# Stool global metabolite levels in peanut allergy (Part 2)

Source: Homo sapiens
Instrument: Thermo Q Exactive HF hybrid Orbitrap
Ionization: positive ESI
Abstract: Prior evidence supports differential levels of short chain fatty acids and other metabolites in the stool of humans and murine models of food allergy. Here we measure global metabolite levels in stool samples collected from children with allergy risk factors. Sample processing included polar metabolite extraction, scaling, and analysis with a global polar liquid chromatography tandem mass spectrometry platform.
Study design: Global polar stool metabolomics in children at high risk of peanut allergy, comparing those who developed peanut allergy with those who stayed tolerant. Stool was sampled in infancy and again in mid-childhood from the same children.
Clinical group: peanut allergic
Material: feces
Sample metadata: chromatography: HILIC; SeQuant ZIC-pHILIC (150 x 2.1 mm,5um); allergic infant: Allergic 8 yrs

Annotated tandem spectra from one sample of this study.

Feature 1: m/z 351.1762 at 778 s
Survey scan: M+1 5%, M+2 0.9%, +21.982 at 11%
strong (>30%): 351.1761 [C14H27N2O8+ (precursor)] 333.1655 [C14H25N2O7+ loss of H2O] 84.0815 [C5H10N+]
medium (5-30%): 315.1552 [C14H23N2O6+ loss of 2 H2O] 189.1236 [C8H17N2O3+] 130.0865 [C6H12NO2+]
weak (<5%): 297.1443 [C14H21N2O5+ loss of 3 H2O] 204.0867 186.0758 128.0711 67.0551 56.0504 [C3H6N+]
-> Likely formula C14H26N2O8 ([M+H]+, ion C14H27N2O8+). Class: Carboxylic acids and derivatives. Estimated probability 0.90.

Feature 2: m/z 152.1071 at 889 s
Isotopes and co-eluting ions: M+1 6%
strong (>30%): 121.0651 [C8H9O+ loss of CH5N]
medium (5-30%): 152.1070 [C9H14NO+ (precursor)] 103.0547 [C8H7+ loss of CH7NO] 93.0705 [C7H9+ loss of C2H5NO] 91.0548 [C7H7+ benzyl/tropylium] 73.0656
weak (<5%): 135.1011 134.0598 105.0452 95.0498 [C6H7O+ (piece *c1ccc(O)cc1)] 59.0500
-> C9H13NO, seen as [M+H]+. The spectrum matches N-Methyltyramine, CNCCc1ccc(O)cc1 (MSI level 2). (Benzenoids / Benzene and substituted derivatives)

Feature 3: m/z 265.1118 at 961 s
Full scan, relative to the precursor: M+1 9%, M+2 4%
strong (>30%): 122.0715 [C6H8N3+]
medium (5-30%): 144.0479 [C6H10NOS+] 81.0455 [C4H5N2+]
weak (<5%): 265.1129 [C12H17N4OS+ (precursor)]
-> Composition C12H17N4OS+; not identified further. Class: Diazines. Estimated probability 1.00.

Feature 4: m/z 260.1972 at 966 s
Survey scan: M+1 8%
strong (>30%): 260.1971 [C12H26N3O3+ (precursor)]
medium (5-30%): 84.0814 [C5H10N+]
weak (<5%): 243.1711 [C12H23N2O3+ loss of NH3] 201.1237 [C9H17N2O3+ loss of C3H9N] 189.1603 [C9H21N2O2+ loss of C3H5NO] 161.9036 155.1369 155.1191 [C8H15N2O+] 130.0868 [C6H12NO2+] 107.8823 85.0656 [C5H9O+] 83.0260 76.1083 76.0938 73.0904 69.0708 [C5H9+] 67.0550 [C5H7+] 60.0817 [C3H10N+]
-> Composition C12H26N3O3+; not identified further. Class: Carboxylic acids and derivatives. Estimated probability 0.99.

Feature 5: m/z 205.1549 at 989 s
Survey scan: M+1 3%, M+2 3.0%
strong (>30%): 205.1548 [C9H21N2O3+ (precursor)] 130.0864 [C6H12NO2+ loss of C3H9NO] 84.0815 [C5H10N+]
weak (<5%): 160.1330 67.0549 56.0502
-> Likely formula C9H20N2O3 ([M+H]+, ion C9H21N2O3+). Class: Carboxylic acids and derivatives. Estimated probability 0.99.
Candidates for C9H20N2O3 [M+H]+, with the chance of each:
2-amino-6-(1-hydroxypropan-2-ylamino)hexanoic acid, CC(CO)NCCCCC(N)C(=O)O 30%
CC(O)CNCCCCC(N)C(=O)O (in silico) 9%
2-amino-6-(3-hydroxypropylamino)hexanoic acid, NC(CCCCNCCCO)C(=O)O 5%
other 56%

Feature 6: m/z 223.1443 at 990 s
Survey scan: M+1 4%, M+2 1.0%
strong (>30%): 223.1443 [C12H19N2O2+ (precursor)] 130.0864 [C6H12NO2+ loss of C6H7N] 94.0657 [C6H8N+] 84.0815 [C5H10N+]
weak (<5%): 218.8237 184.8484 121.9425 107.8722 86.1118 78.9402 78.8969 78.8903 67.0552
-> Composition C12H19N2O2+; not identified further. Class: Carboxylic acids and derivatives. Estimated probability 1.00.

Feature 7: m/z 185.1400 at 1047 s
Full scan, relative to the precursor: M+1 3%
strong (>30%): 185.1398 [C8H17N4O+ (precursor)] 168.1134 [C8H14N3O+ loss of NH3] 72.0816 [C4H10N+]
medium (5-30%): 114.0666 [C4H8N3O+ loss of C4H9N]
weak (<5%): 107.8762 97.0768 85.9754 82.0893 77.9399
-> Likely formula C8H16N4O ([M+H]+, ion C8H17N4O+). Estimated probability 0.94.

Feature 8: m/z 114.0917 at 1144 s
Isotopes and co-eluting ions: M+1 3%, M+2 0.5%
strong (>30%): 114.0918 [C6H12NO+ (precursor)]
medium (5-30%): 79.0549 [C6H7+ loss of H2O + NH3] 69.0706 [C5H9+ loss of CH3NO]
weak (<5%): 107.8836 107.8755 97.0652 [C6H9O+ loss of NH3] 96.0814 [C6H10N+ loss of H2O] 78.0994 77.9437 68.0503 [C4H6N+ loss of C2H6O] 58.9357 55.0549 [C4H7+ loss of C2H5NO]
-> Composition C6H12NO+; not identified further. Possibly formed in the source. Estimated probability 1.00.
